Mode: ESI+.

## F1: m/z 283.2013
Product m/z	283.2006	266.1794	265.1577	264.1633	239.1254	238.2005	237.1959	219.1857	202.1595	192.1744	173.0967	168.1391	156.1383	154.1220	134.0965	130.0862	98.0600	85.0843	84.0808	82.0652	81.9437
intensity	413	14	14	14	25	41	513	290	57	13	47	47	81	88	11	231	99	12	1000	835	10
ann	C15H27N2O3+ (precursor)	-	-	-	-	-	C14H25N2O+	C14H23N2+	C14H20N+	-	C12H13O+	C10H18NO+	C9H18NO+	C9H16NO+	-	C6H12NO2+	C5H8NO+	-	C5H10N+	C5H8N+	-
-> Ion formula C15H27N2O3+; adduct and structure open. Retention 157 s.

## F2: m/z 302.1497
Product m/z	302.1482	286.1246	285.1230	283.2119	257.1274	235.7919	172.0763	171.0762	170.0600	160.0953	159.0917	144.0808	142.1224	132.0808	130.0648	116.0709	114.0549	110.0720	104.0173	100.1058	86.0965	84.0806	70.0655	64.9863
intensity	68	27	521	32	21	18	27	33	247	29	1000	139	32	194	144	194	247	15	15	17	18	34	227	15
ann	C16H20N3O3+ (precursor)	-	C16H17N2O3+	-	C15H17N2O2+	-	-	-	C11H8NO+	-	C10H11N2+	C10H10N+	-	C9H10N+	-	-	-	-	-	-	-	-	-	-
-> Formula C16H19N3O3, ion [M+H]+. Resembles trp-pro (NC(Cc1c[nH]c2ccccc12)C(=O)N1CCCC1C(=O)O) but not peak for peak; possibly an isomer. Compound class: Carboxylic acids and derivatives. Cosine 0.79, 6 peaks. Retention 152 s.

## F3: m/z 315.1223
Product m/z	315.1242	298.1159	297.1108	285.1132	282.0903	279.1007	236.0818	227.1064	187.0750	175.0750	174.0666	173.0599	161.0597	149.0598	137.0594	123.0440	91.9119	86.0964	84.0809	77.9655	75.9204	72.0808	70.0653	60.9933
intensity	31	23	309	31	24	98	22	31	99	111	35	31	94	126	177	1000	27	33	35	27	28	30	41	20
ann	C18H19O5+ (precursor)	-	C18H17O4+	-	-	C18H15O3+	-	-	C12H11O2+	C11H11O2+	-	-	C10H9O2+	C9H9O2+	C8H9O2+	C7H7O2+	-	-	-	-	-	-	-	-
-> C18H19O5+; most likely C18H18O5 as [M+H]+. No structure assigned. Retention 145 s.

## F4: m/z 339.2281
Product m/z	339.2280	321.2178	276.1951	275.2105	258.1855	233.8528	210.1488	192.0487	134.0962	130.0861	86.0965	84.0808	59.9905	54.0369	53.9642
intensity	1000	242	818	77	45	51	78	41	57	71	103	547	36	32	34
ann	C18H31N2O4+ (precursor)	C18H29N2O3+	C17H26NO2+	C17H27N2O+	C17H24NO+	-	C12H20NO2+	-	C9H12N+	C6H12NO2+	C5H12N+	C5H10N+	-	-	-
-> Ion formula probably C18H31N2O4+. Retention 149 s.
Candidates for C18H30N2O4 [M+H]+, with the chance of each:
  NC(CCCCn1cccc1CCCCCCCC(=O)O)C(=O)O (in silico), p=0.16
  not listed, p=0.84

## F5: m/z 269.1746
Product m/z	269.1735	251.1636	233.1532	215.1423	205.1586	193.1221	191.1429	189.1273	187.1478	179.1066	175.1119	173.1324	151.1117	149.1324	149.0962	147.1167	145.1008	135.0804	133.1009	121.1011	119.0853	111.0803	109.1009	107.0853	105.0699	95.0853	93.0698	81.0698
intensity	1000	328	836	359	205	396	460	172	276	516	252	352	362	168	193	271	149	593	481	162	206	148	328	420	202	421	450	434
ann	C15H25O4+ (precursor)	C15H23O3+	C15H21O2+	C15H19O+	C14H21O+	C12H17O2+	C13H19O+	C13H17O+	C14H19+	C11H15O2+	C12H15O+	C13H17+	C10H15O+	C11H17+	C10H13O+	C11H15+	C11H13+	C9H11O+	C10H13+	C9H13+	C9H11+	C7H11O+	C8H13+	C8H11+	C8H9+	C7H11+	C7H9+	C6H9+
-> C15H25O4+; most likely C15H24O4 as [M+H]+. No structure assigned. Retention 140 s.
Candidates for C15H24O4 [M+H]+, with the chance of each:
  Deoxydihydro-artemisinin, CC1CCC2C(C)C(O)OC3OC4(C)CCC1C32O4, p=0.08
  CC1CCC2C(C)COC3OC4(C)CCC1C32OO4, p=0.03
  not listed, p=0.89

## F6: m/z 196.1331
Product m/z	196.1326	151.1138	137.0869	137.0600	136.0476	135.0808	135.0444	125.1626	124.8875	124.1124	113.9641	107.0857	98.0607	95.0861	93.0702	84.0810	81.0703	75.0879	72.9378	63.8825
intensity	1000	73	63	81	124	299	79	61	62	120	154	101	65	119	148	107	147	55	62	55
ann	C11H18NO2+ (precursor)	-	-	C8H9O2+	-	C9H11O+	-	-	-	C8H14N+	-	C8H11+	C5H8NO+	C7H11+	C7H9+	C5H10N+	C6H9+	-	-	-
-> Ion formula C11H18NO2+; adduct and structure open. Retention 156 s.

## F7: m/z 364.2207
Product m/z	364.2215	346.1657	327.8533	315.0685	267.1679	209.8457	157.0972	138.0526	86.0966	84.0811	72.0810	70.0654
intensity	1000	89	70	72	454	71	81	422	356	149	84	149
ann	C17H31N3NaO4+ (precursor)	-	-	-	C12H24N2NaO3+	-	C7H13N2O2+	C5H9NNaO2+	C5H12N+	C5H10N+	C4H10N+	C4H8N+
-> C17H31N3NaO4+; most likely C17H31N3O4 as [M+Na]+. No structure assigned. Retention 144 s.
Candidates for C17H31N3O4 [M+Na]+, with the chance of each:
  Ile-Leu-Pro, CCC(C)C(N)C(=O)NC(CC(C)C)C(=O)N1CCCC1C(=O)O, p=0.06
  Ile-Ile-Pro, CCC(C)C(N)C(=O)NC(C(=O)N1CCCC1C(=O)O)C(C)CC, p=0.05
  not listed, p=0.89

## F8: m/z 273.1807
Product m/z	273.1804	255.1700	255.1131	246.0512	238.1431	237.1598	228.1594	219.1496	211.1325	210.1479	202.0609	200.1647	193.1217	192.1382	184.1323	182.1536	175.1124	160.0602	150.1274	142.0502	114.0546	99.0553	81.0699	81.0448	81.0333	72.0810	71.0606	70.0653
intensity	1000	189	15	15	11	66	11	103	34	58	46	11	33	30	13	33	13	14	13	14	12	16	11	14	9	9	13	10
ann	C13H25N2O4+ (precursor)	C13H23N2O3+	-	-	C13H20NO3+	C13H21N2O2+	C12H22NO3+	C13H19N2O+	C12H19O3+	C12H20NO2+	-	C11H22NO2+	C12H17O2+	C12H18NO+	C10H18NO2+	C11H20NO+	C12H15O+	C6H10NO4+	C10H16N+	C6H8NO3+	C5H8NO2+	C4H7N2O+	C6H9+	C4H5N2+	C5H5O+	C4H10N+	C3H7N2+	C4H8N+
-> C13H25N2O4+; most likely C13H24N2O4 as [M+H]+. No structure assigned. Retention 146 s.

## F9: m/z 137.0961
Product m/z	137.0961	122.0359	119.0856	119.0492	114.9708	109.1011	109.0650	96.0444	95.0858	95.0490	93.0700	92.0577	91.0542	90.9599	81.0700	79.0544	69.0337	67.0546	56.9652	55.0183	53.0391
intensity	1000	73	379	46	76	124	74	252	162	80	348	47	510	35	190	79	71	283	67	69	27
ann	C9H13O+ (precursor)	-	C9H11+	-	-	C8H13+	C7H9O+	-	C7H11+	C6H7O+	C7H9+	-	C7H7+	-	C6H9+	C6H7+	C4H5O+	C5H7+	-	C3H3O+	C4H5+
-> Ion formula C9H13O+; adduct and structure open. Retention 149 s.

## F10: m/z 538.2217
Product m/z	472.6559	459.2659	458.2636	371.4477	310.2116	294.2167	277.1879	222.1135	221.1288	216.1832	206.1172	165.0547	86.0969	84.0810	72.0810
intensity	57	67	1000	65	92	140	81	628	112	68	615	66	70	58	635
ann	-	-	C25H36N3O5+	-	C16H28N3O3+	C16H28N3O2+	-	-	C12H17N2O2+	-	C12H16NO2+	C9H9O3+	C5H12N+	C5H10N+	C4H10N+
-> C25H36N3O8S+; most likely C25H35N3O8S as [M+H]+. No structure assigned. Retention 157 s.

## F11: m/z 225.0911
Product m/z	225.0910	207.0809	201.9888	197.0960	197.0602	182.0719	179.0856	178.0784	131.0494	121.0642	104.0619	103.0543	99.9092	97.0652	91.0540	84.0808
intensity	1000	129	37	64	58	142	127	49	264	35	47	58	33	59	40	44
ann	C15H13O2+ (precursor)	C15H11O+	-	C14H13O+	C13H9O2+	C13H10O+•	C14H11+	C14H10+•	C9H7O+	C8H9O+	C8H8+•	C8H7+	-	-	C7H7+	-
-> Level 4: C15H13O2+. Retention 150 s.

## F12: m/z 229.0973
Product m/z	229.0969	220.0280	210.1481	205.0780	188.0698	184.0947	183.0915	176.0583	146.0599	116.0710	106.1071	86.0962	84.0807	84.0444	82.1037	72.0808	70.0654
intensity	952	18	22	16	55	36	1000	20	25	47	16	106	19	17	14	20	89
ann	C13H13N2O2+ (precursor)	-	-	-	C11H10NO2+	-	C12H11N2+	-	-	-	-	-	-	-	-	-	C4H8N+
-> Ion formula probably C13H13N2O2+. Retention 138 s.
Candidates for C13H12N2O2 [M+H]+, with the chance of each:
  CC1=NC(C(=O)O)Cc2c1[nH]c1ccccc21, p=0.32
  not listed, p=0.68

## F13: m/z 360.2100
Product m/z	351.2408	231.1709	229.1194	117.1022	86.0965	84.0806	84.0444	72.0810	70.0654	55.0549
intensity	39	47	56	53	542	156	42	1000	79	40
ann	-	C11H23N2O3+	-	C5H13N2O+	C5H12N+	C5H10N+	C4H6NO+	C4H10N+	C4H8N+	C4H7+
-> C16H30N3O6+; most likely C16H29N3O6 as [M+H]+. No structure assigned. Likely class: Carboxylic acids and derivatives. Retention 140 s.

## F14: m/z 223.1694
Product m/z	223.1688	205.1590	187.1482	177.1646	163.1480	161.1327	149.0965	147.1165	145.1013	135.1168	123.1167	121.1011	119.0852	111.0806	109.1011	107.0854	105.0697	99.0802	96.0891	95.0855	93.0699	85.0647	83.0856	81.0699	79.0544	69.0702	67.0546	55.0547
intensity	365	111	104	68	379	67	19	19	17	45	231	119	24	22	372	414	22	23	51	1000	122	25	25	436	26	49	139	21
ann	C14H23O2+ (precursor)	C14H21O+	C14H19+	C13H21+	C12H19+	C12H17+	-	-	-	C10H15+	C9H15+	C9H13+	-	-	C8H13+	C8H11+	-	-	-	C7H11+	C7H9+	-	-	C6H9+	-	C5H9+	C5H7+	-
-> Ion formula C14H23O2+; adduct and structure open. Retention 157 s.

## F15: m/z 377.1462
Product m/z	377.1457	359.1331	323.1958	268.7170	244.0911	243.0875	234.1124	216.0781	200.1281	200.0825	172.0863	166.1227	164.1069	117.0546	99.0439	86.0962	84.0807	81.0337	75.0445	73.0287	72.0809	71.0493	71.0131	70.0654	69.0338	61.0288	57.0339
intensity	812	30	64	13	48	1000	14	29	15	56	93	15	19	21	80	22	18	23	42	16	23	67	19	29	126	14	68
ann	C17H21N4O6+ (precursor)	C17H19N4O5+	-	-	-	C12H11N4O2+	-	-	-	C11H10N3O+	C10H10N3+	-	-	C5H9O3+	C5H7O2+	-	-	C5H5O+	C3H7O2+	C3H5O2+	-	C4H7O+	C3H3O2+	-	C4H5O+	C2H5O2+	C3H5O+
-> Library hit: Riboflavin; C17H20N4O6; [M+H]+; Cc1cc2nc3c(=O)[nH]c(=O)nc-3n(CC(O)C(O)C(O)CO)c2cc1C. Class: Organoheterocyclic compounds > Pteridines and derivatives. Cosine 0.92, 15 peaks. Retention 148 s.

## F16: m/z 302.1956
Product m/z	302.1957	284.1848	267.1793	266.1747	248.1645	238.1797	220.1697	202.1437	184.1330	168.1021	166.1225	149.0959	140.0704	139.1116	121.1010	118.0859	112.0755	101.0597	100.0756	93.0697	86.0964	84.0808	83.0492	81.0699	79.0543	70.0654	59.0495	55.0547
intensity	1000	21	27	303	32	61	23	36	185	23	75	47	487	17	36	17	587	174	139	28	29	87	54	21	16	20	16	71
ann	C15H28NO5+ (precursor)	-	-	C15H24NO3+	C15H22NO2+	C14H24NO2+	-	C10H20NO3+	C10H18NO2+	-	C10H16NO+	C10H13O+	C7H10NO2+	-	C9H13+	-	C6H10NO+	C5H9O2+	C5H10NO+	C7H9+	C5H12N+	C5H10N+	C5H7O+	-	-	-	-	C4H7+
-> C15H28NO5+; most likely C15H27NO5 as [M+H]+. No structure assigned. Retention 157 s.

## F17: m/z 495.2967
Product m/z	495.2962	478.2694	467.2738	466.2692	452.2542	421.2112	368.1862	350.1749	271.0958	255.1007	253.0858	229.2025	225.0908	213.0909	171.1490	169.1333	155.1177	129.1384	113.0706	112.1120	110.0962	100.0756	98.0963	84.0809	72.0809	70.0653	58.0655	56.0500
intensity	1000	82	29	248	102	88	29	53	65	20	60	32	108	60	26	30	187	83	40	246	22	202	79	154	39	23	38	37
ann	C28H39N4O4+ (precursor)	C28H36N3O4+	-	C27H36N3O4+	C26H34N3O4+	C25H29N2O4+	C22H26NO4+	C22H24NO3+	C16H15O4+	C16H15O3+	C16H13O3+	C11H25N4O+	C15H13O2+	C14H13O2+	C9H19N2O+	C9H17N2O+	C8H15N2O+	C7H17N2+	C5H9N2O+	C7H14N+	C7H12N+	C5H10NO+	C6H12N+	C5H10N+	C4H10N+	C4H8N+	C3H8N+	C3H6N+
-> C28H39N4O4+; most likely C28H38N4O4 as [M+H]+. No structure assigned. Likely class: Macrolactams. Retention 149 s.
Candidates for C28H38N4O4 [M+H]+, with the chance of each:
  O=C1CC2NCCCNCCCCN(CCCN1)C(=O)CCc1ccc(O)c(c1)Oc1ccc2cc1 (in silico), p=0.18
  not listed, p=0.82

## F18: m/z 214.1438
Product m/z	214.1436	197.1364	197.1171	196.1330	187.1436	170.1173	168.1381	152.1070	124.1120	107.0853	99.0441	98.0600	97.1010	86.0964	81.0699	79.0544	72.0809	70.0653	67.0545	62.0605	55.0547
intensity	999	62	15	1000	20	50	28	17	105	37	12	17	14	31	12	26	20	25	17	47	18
ann	C11H20NO3+ (precursor)	-	-	C11H18NO2+	-	C9H16NO2+	-	-	C8H14N+	-	-	-	-	-	-	-	-	-	-	C2H8NO+	-
-> Ion formula C11H20NO3+; adduct and structure open. Retention 156 s.

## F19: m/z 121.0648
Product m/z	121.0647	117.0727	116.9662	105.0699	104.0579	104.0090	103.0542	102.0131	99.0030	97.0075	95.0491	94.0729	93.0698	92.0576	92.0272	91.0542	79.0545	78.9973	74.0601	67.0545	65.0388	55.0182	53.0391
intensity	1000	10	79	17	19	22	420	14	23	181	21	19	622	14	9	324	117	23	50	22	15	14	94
ann	C8H9O+ (precursor)	-	-	-	-	-	C8H7+	-	-	-	-	-	C7H9+	-	-	C7H7+	C6H7+	-	-	-	-	-	C4H5+
-> Ion formula C8H9O+; adduct and structure open. Retention 158 s.

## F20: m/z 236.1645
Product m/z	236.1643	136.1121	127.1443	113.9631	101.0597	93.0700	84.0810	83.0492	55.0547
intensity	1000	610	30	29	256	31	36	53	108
ann	C14H22NO2+ (precursor)	C9H14N+	-	-	C5H9O2+	C7H9+	C5H10N+	C5H7O+	C4H7+
-> Ion formula C14H22NO2+; adduct and structure open. Retention 149 s.

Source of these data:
Species: Mus musculus
MS platform: Q Exactive
This injection: material: stool; treatment: BBS (control); latitude and longitude as deposited: 42.06 N, 87.67 W; sleep: sleep deprivation; extract: methanol-water (1:1); time: post stress; method: C18 reverse phase, positive mode, Q Exactive; strain: C57BL/6N
Dataset: ONR Primary - Stool
Keywords: sleep, GNPS, ONR, Stool, Metabolomics
